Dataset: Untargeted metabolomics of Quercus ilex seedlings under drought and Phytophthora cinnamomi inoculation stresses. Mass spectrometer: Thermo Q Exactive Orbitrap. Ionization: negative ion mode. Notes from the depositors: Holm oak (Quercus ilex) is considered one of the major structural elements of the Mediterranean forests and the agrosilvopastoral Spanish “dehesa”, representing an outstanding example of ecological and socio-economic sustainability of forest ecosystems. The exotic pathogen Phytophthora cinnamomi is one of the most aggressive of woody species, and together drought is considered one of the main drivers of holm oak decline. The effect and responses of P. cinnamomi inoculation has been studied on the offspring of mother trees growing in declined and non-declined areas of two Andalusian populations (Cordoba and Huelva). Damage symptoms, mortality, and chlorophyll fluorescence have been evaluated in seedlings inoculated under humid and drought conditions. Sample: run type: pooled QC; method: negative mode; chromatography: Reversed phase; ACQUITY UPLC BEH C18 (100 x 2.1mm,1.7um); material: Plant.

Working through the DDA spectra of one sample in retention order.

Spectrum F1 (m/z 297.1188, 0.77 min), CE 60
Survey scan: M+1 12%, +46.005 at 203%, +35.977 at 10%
peak_mz:57.0345 relInt:3 | peak_mz:59.0139 relInt:100 ion:C2H3O2- | peak_mz:68.9956 relInt:2 | peak_mz:71.0139 relInt:45 ion:C3H3O2- | peak_mz:73.0294 relInt:6 ion:C3H5O2- | peak_mz:78.9591 relInt:11 | peak_mz:83.0141 relInt:3 | peak_mz:85.0295 relInt:19 ion:C4H5O2- | peak_mz:89.0245 relInt:29 ion:C3H5O3- | peak_mz:95.0139 relInt:3 | peak_mz:96.9695 relInt:3 | peak_mz:101.0244 relInt:17 ion:C4H5O3- | peak_mz:113.0248 relInt:11 ion:C5H5O3- | peak_mz:113.0313 relInt:2 | peak_mz:119.0351 relInt:11 ion:C4H7O4- | peak_mz:135.0664 relInt:15 ion:C5H11O4- | peak_mz:161.0461 relInt:5 ion:C6H9O5- | peak_mz:162.8115 relInt:2 | peak_mz:179.0559 relInt:3 | peak_mz:250.8651 relInt:2 | peak_mz:267.9550 relInt:2 | peak_mz:297.1201 relInt:10 ion:precursor
Interpretation: Composition C11H21O9-; not identified further. Confidence 1.00.

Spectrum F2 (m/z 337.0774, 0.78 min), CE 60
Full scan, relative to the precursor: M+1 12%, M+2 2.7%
peak_mz:58.9960 relInt:4 | peak_mz:59.0138 relInt:7 ion:C2H3O2- | peak_mz:68.9980 relInt:9 ion:C3HO2- | peak_mz:71.0138 relInt:10 ion:C3H3O2- | peak_mz:78.9591 relInt:23 | peak_mz:85.0295 relInt:7 ion:C4H5O2- | peak_mz:87.0087 relInt:5 ion:C3H3O3- | peak_mz:95.0138 relInt:4 ion:C5H3O2- | peak_mz:96.9602 relInt:11 | peak_mz:96.9696 relInt:9 | peak_mz:99.0088 relInt:9 ion:C4H3O3- | peak_mz:109.0293 relInt:4 | peak_mz:111.0087 relInt:9 ion:C5H3O3- | peak_mz:113.0243 relInt:10 ion:C5H5O3- | peak_mz:113.9960 relInt:33 ion:C4H2O4-• | peak_mz:115.0037 relInt:8 ion:C4H3O4- | peak_mz:127.0039 relInt:7 ion:C5H3O4- | peak_mz:157.0147 relInt:8 ion:C6H5O5- | peak_mz:174.0169 relInt:26 ion:C6H6O6-• | peak_mz:175.0249 relInt:4 | peak_mz:277.0569 relInt:43 ion:C10H13O9- loss of C2H4O2 | peak_mz:337.0779 relInt:100 ion:precursor
Interpretation: [M-H]- of C12H18O11. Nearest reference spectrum ascorbyl glucoside, O=C1OC(C(O)CO)C(O)=C1OC1OC(CO)C(O)C(O)C1O; the fit is partial, so an isomer is as likely.

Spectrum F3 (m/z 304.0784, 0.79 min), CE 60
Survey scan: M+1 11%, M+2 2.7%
peak_mz:68.9958 relInt:4 | peak_mz:78.9592 relInt:2 | peak_mz:85.0293 relInt:2 | peak_mz:97.0044 relInt:14 ion:C3HN2O2- | peak_mz:98.0123 relInt:22 ion:C3H2N2O2-• | peak_mz:101.0245 relInt:3 | peak_mz:111.0201 relInt:20 ion:C4H3N2O2- | peak_mz:116.9290 relInt:4 | peak_mz:141.0181 relInt:100 ion:C4H3N3O3-• | peak_mz:142.0263 relInt:3 | peak_mz:161.0460 relInt:6 ion:C6H9O5- | peak_mz:188.0562 relInt:4 | peak_mz:216.2625 relInt:2 | peak_mz:261.0724 relInt:6 ion:C9H13N2O7- loss of HNCO | peak_mz:304.0786 relInt:22 ion:precursor
Interpretation: Best ion formula, uncertain: C10H14N3O8-. Confidence 0.51.

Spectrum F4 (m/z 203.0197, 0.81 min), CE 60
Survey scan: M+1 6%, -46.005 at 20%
peak_mz:52.0056 relInt:3 | peak_mz:56.0719 relInt:3 | peak_mz:59.0139 relInt:6 ion:C2H3O2- | peak_mz:69.0346 relInt:76 ion:C4H5O- | peak_mz:71.0139 relInt:100 ion:C3H3O2- | peak_mz:72.9930 relInt:10 ion:C2HO3- | peak_mz:74.8858 relInt:4 | peak_mz:75.0088 relInt:5 ion:C2H3O3- | peak_mz:78.9591 relInt:9 | peak_mz:79.0190 relInt:32 ion:C5H3O- | peak_mz:85.0294 relInt:8 ion:C4H5O2- | peak_mz:87.0088 relInt:10 ion:C3H3O3- | peak_mz:97.0296 relInt:90 ion:C5H5O2- | peak_mz:100.9713 relInt:4 | peak_mz:115.0038 relInt:5 ion:C4H3O4- loss of C3H4O3 | peak_mz:133.1024 relInt:4 | peak_mz:141.0197 relInt:15 ion:C6H5O4- loss of CH2O3 | peak_mz:158.9172 relInt:4 | peak_mz:174.9130 relInt:5 | peak_mz:201.0357 relInt:4 | peak_mz:203.0198 relInt:68 ion:precursor
Interpretation: Composition C7H7O7-; not identified further. Confidence 1.00.

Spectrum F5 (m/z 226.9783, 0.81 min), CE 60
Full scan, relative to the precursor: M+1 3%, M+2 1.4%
peak_mz:68.9958 relInt:100 ion:CF3- | peak_mz:78.9591 relInt:12 | peak_mz:96.9696 relInt:4 | peak_mz:112.9857 relInt:29 ion:C2F3O2- | peak_mz:136.9326 relInt:3
Interpretation: Composition C4HF6O4-; not identified further. Confidence 0.98.

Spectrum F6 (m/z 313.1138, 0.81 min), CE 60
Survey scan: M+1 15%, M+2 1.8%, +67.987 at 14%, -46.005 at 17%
peak_mz:55.0187 relInt:8 ion:C3H3O- | peak_mz:59.0140 relInt:100 ion:C2H3O2- | peak_mz:71.0139 relInt:63 ion:C3H3O2- | peak_mz:71.0428 relInt:8 | peak_mz:73.0295 relInt:23 ion:C3H5O2- | peak_mz:78.9590 relInt:29 | peak_mz:81.0341 relInt:7 ion:C5H5O- | peak_mz:85.0296 relInt:16 ion:C4H5O2- | peak_mz:89.0245 relInt:18 ion:C3H5O3- | peak_mz:101.0244 relInt:60 ion:C4H5O3- | peak_mz:112.9839 relInt:9 | peak_mz:113.0245 relInt:18 ion:C5H5O3- | peak_mz:119.0347 relInt:11 ion:C4H7O4- | peak_mz:145.0085 relInt:12 | peak_mz:161.0456 relInt:33 ion:C6H9O5- | peak_mz:267.1087 relInt:63 ion:C10H19O8- loss of CH2O2
Interpretation: Composition C11H21O10-; not identified further. Confidence 1.00.

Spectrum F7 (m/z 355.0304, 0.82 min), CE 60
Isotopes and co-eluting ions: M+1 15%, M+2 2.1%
peak_mz:78.9591 relInt:17 | peak_mz:111.0088 relInt:15 | peak_mz:121.0294 relInt:20 ion:C7H5O2- | peak_mz:133.0659 relInt:28 | peak_mz:135.0453 relInt:26 ion:C8H7O2- | peak_mz:137.0248 relInt:19 ion:C7H5O3- | peak_mz:149.0245 relInt:60 ion:C8H5O3- | peak_mz:149.0612 relInt:14 | peak_mz:151.0399 relInt:22 ion:C8H7O3- | peak_mz:159.0455 relInt:17 ion:C10H7O2- | peak_mz:161.0611 relInt:32 ion:C10H9O2- | peak_mz:162.0324 relInt:18 ion:C9H6O3-• | peak_mz:163.0402 relInt:41 ion:C9H7O3- | peak_mz:164.0484 relInt:18 ion:C9H8O3-• | peak_mz:165.0197 relInt:15 ion:C8H5O4- | peak_mz:179.0710 relInt:23 | peak_mz:187.0401 relInt:15 ion:C11H7O3- | peak_mz:190.0272 relInt:20 ion:C10H6O4-• | peak_mz:193.0142 relInt:55 ion:C9H5O5- | peak_mz:205.0508 relInt:100 ion:C11H9O4- | peak_mz:249.0415 relInt:54 ion:C12H9O6- | peak_mz:337.0215 relInt:42
Interpretation: Formula C14H12O11, ion [M-H]-. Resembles Chebulic acid (O=C(O)CC(C(=O)O)C1c2c(cc(O)c(O)c2O)C(=O)OC1C(=O)O) but not peak for peak; possibly an isomer.

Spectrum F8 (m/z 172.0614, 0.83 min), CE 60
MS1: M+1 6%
peak_mz:58.0298 relInt:2 | peak_mz:68.0506 relInt:2 | peak_mz:71.0137 relInt:3 | peak_mz:72.0456 relInt:30 ion:C3H6NO- | peak_mz:74.0245 relInt:2 | peak_mz:82.0298 relInt:3 | peak_mz:84.0455 relInt:10 ion:C4H6NO- loss of C3H4O3 | peak_mz:100.0405 relInt:26 ion:C4H6NO2- loss of C3H4O2 | peak_mz:112.0404 relInt:2 | peak_mz:128.0356 relInt:14 ion:C5H6NO3- loss of C2H4O | peak_mz:130.0510 relInt:100 ion:C5H8NO3- loss of C2H2O | peak_mz:172.0619 relInt:14 ion:precursor
Interpretation: Ion C7H10NO4-, likely [M-H]- of C7H11NO4; structure open. Confidence 0.98.
Candidates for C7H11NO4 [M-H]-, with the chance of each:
Oxaceprol, CC(=O)N1CC(O)CC1C(=O)O (0.34)
something else (0.66)

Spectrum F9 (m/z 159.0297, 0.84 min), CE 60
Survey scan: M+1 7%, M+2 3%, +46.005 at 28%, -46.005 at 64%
peak_mz:57.0346 relInt:58 ion:C3H5O- | peak_mz:59.0138 relInt:14 ion:C2H3O2- | peak_mz:68.9956 relInt:7 | peak_mz:69.0345 relInt:31 ion:C4H5O- loss of C2H2O4 | peak_mz:71.0502 relInt:16 ion:C4H7O- loss of C2O4 | peak_mz:72.9932 relInt:10 ion:C2HO3- loss of C4H6O2 | peak_mz:73.0536 relInt:6 | peak_mz:78.9591 relInt:16 | peak_mz:85.0293 relInt:16 ion:C4H5O2- loss of C2H2O3 | peak_mz:87.0086 relInt:6 ion:C3H3O3- loss of C3H4O2 | peak_mz:97.0296 relInt:100 ion:C5H5O2- loss of CH2O3 | peak_mz:99.0088 relInt:8 ion:C4H3O3- loss of C2H4O2 | peak_mz:100.9334 relInt:9 | peak_mz:102.9888 relInt:26 | peak_mz:111.0086 relInt:8 ion:C5H3O3- loss of CH4O2 | peak_mz:113.0250 relInt:14 ion:C5H5O3- loss of CH2O2 | peak_mz:115.0401 relInt:20 ion:C5H7O3- loss of CO2 | peak_mz:130.9836 relInt:28 | peak_mz:141.0198 relInt:19 ion:C6H5O4- loss of H2O | peak_mz:141.8907 relInt:8 | peak_mz:148.9032 relInt:8 | peak_mz:159.0298 relInt:91 ion:precursor
Interpretation: Composition C6H7O5-; not identified further. Confidence 1.00.

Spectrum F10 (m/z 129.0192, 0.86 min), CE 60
peak_mz:57.0346 relInt:6 ion:C3H5O- loss of C2O3 | peak_mz:60.9514 relInt:4 | peak_mz:67.0190 relInt:8 ion:C4H3O- loss of CH2O3 | peak_mz:84.9387 relInt:6 | peak_mz:85.0296 relInt:100 ion:C4H5O2- loss of CO2 | peak_mz:101.0244 relInt:15 ion:C4H5O3- loss of CO | peak_mz:101.0310 relInt:4 | peak_mz:110.0379 relInt:4 | peak_mz:129.0196 relInt:28 ion:precursor
Interpretation: Ion C5H5O4-, likely [M-H]- of C5H6O4; structure open. Confidence 0.97.
Candidates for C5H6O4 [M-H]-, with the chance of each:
Citraconic acid, CC(=CC(=O)O)C(=O)O (0.41)
2-methyl-3,4-dioxobutanoic acid, CC(C(=O)O)C(=O)C=O (0.07)
O=C1CCC(C(=O)O)O1 (0.04)
2,5-dioxopentanoic acid, O=CCCC(=O)C(=O)O (0.04)
something else (0.44)

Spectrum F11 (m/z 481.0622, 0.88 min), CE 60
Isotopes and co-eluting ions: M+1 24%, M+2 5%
peak_mz:117.0345 relInt:9 ion:C8H5O- | peak_mz:119.0504 relInt:4 ion:C8H7O- | peak_mz:133.0296 relInt:4 | peak_mz:145.0296 relInt:16 ion:C9H5O2- | peak_mz:147.0453 relInt:7 ion:C9H7O2- | peak_mz:157.0297 relInt:4 | peak_mz:163.0402 relInt:9 ion:C9H7O3- | peak_mz:173.0243 relInt:11 | peak_mz:175.0401 relInt:5 ion:C10H7O3- | peak_mz:185.0248 relInt:7 | peak_mz:191.0354 relInt:5 ion:C10H7O4- | peak_mz:201.0196 relInt:12 | peak_mz:203.0352 relInt:10 ion:C11H7O4- | peak_mz:229.0144 relInt:25 | peak_mz:249.0405 relInt:4 ion:C12H9O6- | peak_mz:257.0096 relInt:14 | peak_mz:258.0169 relInt:7 | peak_mz:275.0201 relInt:51 ion:C13H7O7- | peak_mz:283.9966 relInt:5 | peak_mz:299.9916 relInt:4 | peak_mz:300.9991 relInt:100 | peak_mz:481.0628 relInt:15 ion:precursor
Interpretation: Ion C20H17O14-, likely [M-H]- of C20H18O14; structure open. Confidence 1.00.

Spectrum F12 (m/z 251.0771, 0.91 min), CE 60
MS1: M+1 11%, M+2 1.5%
peak_mz:57.0346 relInt:2 | peak_mz:59.0139 relInt:92 ion:C2H3O2- | peak_mz:71.0139 relInt:41 ion:C3H3O2- | peak_mz:73.0295 relInt:4 | peak_mz:83.0140 relInt:2 | peak_mz:85.0296 relInt:12 ion:C4H5O2- | peak_mz:87.0089 relInt:2 | peak_mz:89.0245 relInt:100 ion:C3H5O3- | peak_mz:95.0139 relInt:3 | peak_mz:101.0245 relInt:14 ion:C4H5O3- | peak_mz:113.0245 relInt:9 ion:C5H5O3- | peak_mz:119.0350 relInt:8 ion:C4H7O4- | peak_mz:131.0352 relInt:2 | peak_mz:251.0775 relInt:58 ion:precursor
Interpretation: Ion C9H15O8-, likely [M-H]- of C9H16O8; structure open. Confidence 0.98.
Candidates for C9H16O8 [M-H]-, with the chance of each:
CC(OC1OC(CO)C(O)C(O)C1O)C(=O)O (in silico) (0.15)
something else (0.85)

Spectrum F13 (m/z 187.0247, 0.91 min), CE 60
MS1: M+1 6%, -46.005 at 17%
peak_mz:71.0502 relInt:5 ion:C4H7O- | peak_mz:78.9590 relInt:9 | peak_mz:81.0346 relInt:18 ion:C5H5O- | peak_mz:85.0293 relInt:4 ion:C4H5O2- | peak_mz:92.8997 relInt:4 | peak_mz:99.0451 relInt:59 ion:C5H7O2- loss of C2O4 | peak_mz:113.0248 relInt:9 ion:C5H5O3- loss of C2H2O3 | peak_mz:115.0402 relInt:16 ion:C5H7O3- loss of C2O3 | peak_mz:125.0244 relInt:100 ion:C6H5O3- loss of CH2O3 | peak_mz:143.0350 relInt:15 ion:C6H7O4- loss of CO2 | peak_mz:187.0252 relInt:33 ion:precursor
Interpretation: Composition C7H7O6-; not identified further. Confidence 1.00.

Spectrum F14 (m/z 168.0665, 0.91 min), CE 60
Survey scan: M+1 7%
peak_mz:80.0505 relInt:3 ion:C5H6N- loss of C3H4O3 | peak_mz:83.9886 relInt:2 | peak_mz:92.0507 relInt:6 ion:C6H6N- loss of C2H4O3 | peak_mz:107.0378 relInt:24 ion:C6H5NO-• | peak_mz:108.0456 relInt:60 ion:C6H6NO- loss of C2H4O2 | peak_mz:110.0612 relInt:6 ion:C6H8NO- loss of C2H2O2 | peak_mz:120.0456 relInt:4 ion:C7H6NO- loss of CH4O2 | peak_mz:121.0534 relInt:35 ion:C7H7NO-• | peak_mz:122.0612 relInt:100 ion:C7H8NO- loss of CH2O2 | peak_mz:135.0327 relInt:7 | peak_mz:138.0561 relInt:32 ion:C7H8NO2- loss of CH2O | peak_mz:150.0560 relInt:78 ion:C8H8NO2- loss of H2O | peak_mz:166.0510 relInt:25 | peak_mz:168.0666 relInt:26 ion:precursor
Interpretation: Level 2: pyridoxine | C8H11NO3 | [M-H]- | Cc1ncc(CO)c(CO)c1O

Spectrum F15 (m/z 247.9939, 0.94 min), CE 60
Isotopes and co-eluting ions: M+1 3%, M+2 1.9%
peak_mz:72.0092 relInt:3 | peak_mz:78.9591 relInt:98 ion:O3P- | peak_mz:82.0298 relInt:2 | peak_mz:96.9602 relInt:23 | peak_mz:96.9696 relInt:42 ion:H2O4P- | peak_mz:119.0503 relInt:4 | peak_mz:128.0354 relInt:100 ion:C5H6NO3- | peak_mz:163.0403 relInt:3 | peak_mz:180.0670 relInt:11 | peak_mz:185.9022 relInt:2
Interpretation: Ion C5H8NNaO7P-, likely [M+Na-2H]- of C5H10NO7P; structure open. Another ion of the same compound would help confirm this. Confidence 0.93.

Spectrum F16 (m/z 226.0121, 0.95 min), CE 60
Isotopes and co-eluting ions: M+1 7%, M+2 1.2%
peak_mz:78.9591 relInt:100 ion:O3P- | peak_mz:96.9697 relInt:71 ion:H2O4P- | peak_mz:128.0355 relInt:6 ion:C5H6NO3- loss of H3PO4
Interpretation: Ion C5H9NO7P-, likely [M-H]- of C5H10NO7P; structure open. Class: Carboxylic acids and derivatives. Confidence 0.99.
Candidates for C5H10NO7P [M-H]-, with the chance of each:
gamma-Glutamyl phosphate, NC(CCC(=O)OP(=O)(O)O)C(=O)O (0.29)
something else (0.71)

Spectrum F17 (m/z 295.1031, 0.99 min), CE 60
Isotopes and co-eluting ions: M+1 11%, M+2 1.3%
peak_mz:57.0346 relInt:4 ion:C3H5O- | peak_mz:59.0139 relInt:100 ion:C2H3O2- | peak_mz:71.0139 relInt:48 ion:C3H3O2- | peak_mz:73.0294 relInt:6 ion:C3H5O2- | peak_mz:75.0088 relInt:43 | peak_mz:78.9589 relInt:12 | peak_mz:85.0296 relInt:18 ion:C4H5O2- | peak_mz:89.0245 relInt:29 ion:C3H5O3- | peak_mz:95.0139 relInt:5 ion:C5H3O2- | peak_mz:101.0245 relInt:17 ion:C4H5O3- | peak_mz:113.0245 relInt:10 ion:C5H5O3- | peak_mz:113.9646 relInt:3 | peak_mz:115.0402 relInt:17 ion:C5H7O3- | peak_mz:117.0203 relInt:3 | peak_mz:119.0350 relInt:10 ion:C4H7O4- | peak_mz:133.0508 relInt:15 ion:C5H9O4- | peak_mz:176.0852 relInt:3 | peak_mz:187.7860 relInt:3 | peak_mz:227.0288 relInt:3 | peak_mz:237.0610 relInt:24 | peak_mz:251.0773 relInt:9 | peak_mz:295.1034 relInt:53 ion:precursor
Interpretation: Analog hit: Turanose | OCC1OC(OC2C(O)C(O)COC2(O)CO)C(O)C(O)C1O | [M-H]- | delta -46.0055 | -CH2O2. Formula C11H20O9, [M-H]-. The link is tentative.

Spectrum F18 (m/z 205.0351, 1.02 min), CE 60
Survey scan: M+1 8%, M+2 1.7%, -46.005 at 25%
peak_mz:59.0137 relInt:6 ion:C2H3O2- | peak_mz:62.9642 relInt:6 | peak_mz:71.0503 relInt:34 ion:C4H7O- | peak_mz:78.9591 relInt:69 | peak_mz:81.0345 relInt:19 ion:C5H5O- | peak_mz:87.0086 relInt:15 ion:C3H3O3- | peak_mz:99.0452 relInt:50 ion:C5H7O2- | peak_mz:101.0244 relInt:54 ion:C4H5O3- | peak_mz:115.0401 relInt:21 ion:C5H7O3- loss of C2H2O4 | peak_mz:125.0245 relInt:100 ion:C6H5O3- loss of CH4O4 | peak_mz:142.0427 relInt:6 | peak_mz:143.0352 relInt:23 ion:C6H7O4- loss of CH2O3 | peak_mz:145.0143 relInt:58 ion:C5H5O5- loss of C2H4O2 | peak_mz:160.9124 relInt:38 | peak_mz:176.9078 relInt:66 | peak_mz:187.0250 relInt:41 ion:C7H7O6- loss of H2O | peak_mz:205.0351 relInt:39 ion:precursor
Interpretation: Composition C7H9O7-; not identified further. Confidence 1.00.

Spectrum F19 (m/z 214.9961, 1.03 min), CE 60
peak_mz:73.0295 relInt:100 ion:C3H5O2- | peak_mz:78.9591 relInt:71 ion:O3P- | peak_mz:96.9697 relInt:25 ion:H2O4P- | peak_mz:99.0087 relInt:10 ion:C4H3O3- | peak_mz:114.9342 relInt:2 | peak_mz:117.0194 relInt:99 ion:C4H5O4- loss of H3PO4 | peak_mz:144.0091 relInt:81 | peak_mz:171.0200 relInt:7 | peak_mz:172.0040 relInt:6
Interpretation: Composition C4H8O8P-; not identified further. Confidence 0.96.

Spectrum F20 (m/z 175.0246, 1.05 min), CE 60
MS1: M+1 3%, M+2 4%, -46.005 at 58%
peak_mz:59.0137 relInt:7 ion:C2H3O2- | peak_mz:69.0346 relInt:91 ion:C4H5O- | peak_mz:71.0138 relInt:16 ion:C3H3O2- | peak_mz:73.0294 relInt:28 | peak_mz:78.9591 relInt:71 | peak_mz:85.0294 relInt:7 ion:C4H5O2- loss of C2H2O4 | peak_mz:87.0452 relInt:81 ion:C4H7O2- loss of C2O4 | peak_mz:90.9714 relInt:14 | peak_mz:99.0090 relInt:5 | peak_mz:113.0245 relInt:21 ion:C5H5O3- loss of CH2O3 | peak_mz:115.0034 relInt:5 ion:C4H3O4- loss of C2H4O2 | peak_mz:117.0194 relInt:18 | peak_mz:118.9663 relInt:72 | peak_mz:131.0349 relInt:15 ion:C5H7O4- loss of CO2 | peak_mz:146.9615 relInt:60 | peak_mz:152.9604 relInt:5 | peak_mz:157.0143 relInt:100 ion:C6H5O5- loss of H2O | peak_mz:175.0247 relInt:12 ion:precursor
Interpretation: C6H8O6, [M-H]-: Tricarballylic acid or an isomer (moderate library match). O=C(O)CC(CC(=O)O)C(=O)O

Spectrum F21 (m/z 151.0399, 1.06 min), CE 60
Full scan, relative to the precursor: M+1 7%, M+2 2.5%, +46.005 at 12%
peak_mz:59.0138 relInt:3 | peak_mz:63.0034 relInt:3 | peak_mz:71.0138 relInt:5 ion:C3H3O2- loss of C5H4O | peak_mz:89.0240 relInt:3 | peak_mz:93.0347 relInt:4 ion:C6H5O- loss of C2H2O2 | peak_mz:95.0502 relInt:6 ion:C6H7O- loss of C2O2 | peak_mz:101.0240 relInt:3 | peak_mz:105.0349 relInt:4 ion:C7H5O- loss of CH2O2 | peak_mz:106.9934 relInt:3 | peak_mz:108.0216 relInt:4 | peak_mz:122.0375 relInt:41 ion:C7H6O2-• | peak_mz:123.0452 relInt:81 ion:C7H7O2- loss of CO | peak_mz:126.0182 relInt:3 | peak_mz:136.0166 relInt:5 | peak_mz:151.0402 relInt:100 ion:precursor
Interpretation: Composition C8H7O3-; not identified further. Confidence 1.00.

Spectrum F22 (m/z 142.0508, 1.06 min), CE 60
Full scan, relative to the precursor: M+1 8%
peak_mz:58.0299 relInt:15 ion:C2H4NO- loss of C4H4O2 | peak_mz:98.0612 relInt:11 ion:C5H8NO- loss of CO2 | peak_mz:100.0405 relInt:100 ion:C4H6NO2- loss of C2H2O | peak_mz:142.0510 relInt:9 ion:precursor
Interpretation: Ion C6H8NO3-, likely [M-H]- of C6H9NO3; structure open. Confidence 0.99.
Candidates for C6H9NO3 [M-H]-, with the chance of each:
1-acetylazetidine-2-carboxylic acid, CC(=O)N1CCC1C(=O)O (0.18)
1-acetamidocyclopropane-1-carboxylic acid, CC(=O)NC1(C(=O)O)CC1 (0.06)
2-acetamidobut-2-enoic acid, CC=C(NC(C)=O)C(=O)O (0.04)
something else (0.72)

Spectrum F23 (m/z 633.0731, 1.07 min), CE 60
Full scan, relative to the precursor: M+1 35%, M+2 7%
peak_mz:95.0138 relInt:6 ion:C5H3O2- | peak_mz:123.0089 relInt:6 | peak_mz:124.0162 relInt:5 | peak_mz:125.0246 relInt:21 ion:C6H5O3- | peak_mz:145.0298 relInt:13 ion:C9H5O2- | peak_mz:157.0298 relInt:8 | peak_mz:163.0402 relInt:5 ion:C9H7O3- | peak_mz:169.0138 relInt:8 ion:C7H5O5- | peak_mz:173.0245 relInt:9 | peak_mz:185.0249 relInt:7 | peak_mz:201.0190 relInt:9 | peak_mz:203.0358 relInt:11 ion:C11H7O4- | peak_mz:229.0144 relInt:16 | peak_mz:231.0291 relInt:9 ion:C12H7O5- | peak_mz:249.0415 relInt:31 ion:C12H9O6- | peak_mz:257.0100 relInt:10 | peak_mz:258.0162 relInt:5 | peak_mz:275.0199 relInt:31 ion:C13H7O7- | peak_mz:299.9921 relInt:5 | peak_mz:300.9991 relInt:100 | peak_mz:610.2394 relInt:5 | peak_mz:633.0767 relInt:6 ion:precursor
Interpretation: Ion C27H21O18-, likely [M-H]- of C27H22O18; structure open. Confidence 0.96.

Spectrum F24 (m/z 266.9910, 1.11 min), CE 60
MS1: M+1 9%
peak_mz:69.0347 relInt:11 ion:C4H5O- | peak_mz:78.9591 relInt:32 ion:O3P- | peak_mz:79.0192 relInt:6 ion:C5H3O- | peak_mz:79.9575 relInt:2 | peak_mz:81.0346 relInt:7 ion:C5H5O- | peak_mz:96.9602 relInt:11 | peak_mz:96.9695 relInt:8 ion:H2O4P- | peak_mz:97.0296 relInt:8 ion:C5H5O2- | peak_mz:107.0138 relInt:2 | peak_mz:124.0167 relInt:6 | peak_mz:125.0245 relInt:100 ion:C6H5O3- | peak_mz:169.0144 relInt:82 ion:C7H5O5- loss of H3PO4
Interpretation: Formula only (level 4): C7H9O9P, [M-H]-.

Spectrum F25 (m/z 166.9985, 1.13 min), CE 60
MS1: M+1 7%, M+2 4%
peak_mz:67.0191 relInt:21 ion:C4H3O- loss of C3O4 | peak_mz:78.9592 relInt:8 | peak_mz:79.0189 relInt:6 ion:C5H3O- loss of C2O4 | peak_mz:79.9423 relInt:3 | peak_mz:80.9633 relInt:5 | peak_mz:95.0139 relInt:89 ion:C5H3O2- loss of C2O3 | peak_mz:96.9692 relInt:4 | peak_mz:108.0217 relInt:23 | peak_mz:123.0088 relInt:100 | peak_mz:123.0447 relInt:4 | peak_mz:139.0403 relInt:4 | peak_mz:141.0194 relInt:4 | peak_mz:152.0120 relInt:8
Interpretation: Ion C7H3O5-, likely [M-H]- of C7H4O5; structure open. Confidence 0.96.
Candidates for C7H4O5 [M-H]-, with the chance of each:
O=C(O)C1=CC(=O)C(=O)C(O)=C1 (0.10)
O=C(O)C1=CC(=O)C(O)=CC1=O (in silico) (0.05)
3-(2,5-dioxofuran-3-yl)prop-2-enoic acid, O=C(O)C=CC1=CC(=O)OC1=O (0.04)
O=C(O)C1=CC(=O)C2OC2C1=O (in silico) (0.03)
something else (0.78)
